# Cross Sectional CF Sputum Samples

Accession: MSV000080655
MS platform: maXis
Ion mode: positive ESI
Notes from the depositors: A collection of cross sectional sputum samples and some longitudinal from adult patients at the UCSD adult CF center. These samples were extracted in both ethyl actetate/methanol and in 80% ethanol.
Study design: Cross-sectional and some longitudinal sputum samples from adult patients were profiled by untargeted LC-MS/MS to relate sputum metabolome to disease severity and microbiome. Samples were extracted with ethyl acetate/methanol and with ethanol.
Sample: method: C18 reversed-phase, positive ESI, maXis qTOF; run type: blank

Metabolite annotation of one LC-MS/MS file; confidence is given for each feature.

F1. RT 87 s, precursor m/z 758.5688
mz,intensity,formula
102.984,8,
126.050,8,
133.084,9,
143.125,9,
184.074,100,
185.077,12,
187.113,7,C13H15O+
218.161,7,
238.150,7,
259.090,7,
280.099,8,
282.281,7,C18H36NO+
294.878,8,
321.085,9,
372.280,8,
387.287,7,C25H39O3+
398.806,7,
418.300,7,
422.911,8,
505.816,7,
755.074,7,
758.571,15,C42H81NO8P+ (precursor)
Interpretation: [M+H]+ of PC 34:2, C42H80NO8P (rule-based lipid annotation).

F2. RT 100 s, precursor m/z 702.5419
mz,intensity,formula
137.137,6,
155.073,6,
175.127,6,
178.162,5,
184.074,100,
185.076,5,
186.081,9,
248.250,6,
279.273,10,
285.246,5,
313.275,6,C19H37O3+
337.271,13,
338.275,6,
339.290,73,C21H39O3+
339.333,6,
340.295,14,
364.264,21,C25H34NO+
365.264,6,
421.306,6,C22H46O5P+
438.305,5,
462.297,5,C23H45NO6P+
561.526,9,C37H69O3+ (C2H8NO4P lost)
Interpretation: Ion formula C39H77NO7P+; adduct and structure open.

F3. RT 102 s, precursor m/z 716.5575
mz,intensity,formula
83.085,7,C6H11+
109.106,7,
115.077,9,
119.087,9,
123.117,7,C9H15+
125.003,8,
126.159,7,
135.971,8,
136.001,7,
139.059,10,
142.899,8,
168.070,8,
169.072,7,
184.074,100,
185.075,11,
188.934,7,
204.089,8,
206.100,9,
232.794,9,
264.267,11,C18H34N+
366.149,8,
577.514,20,
Interpretation: ether phosphatidylcholine; PC O-32:2; C40H78NO7P; [M+H]+.
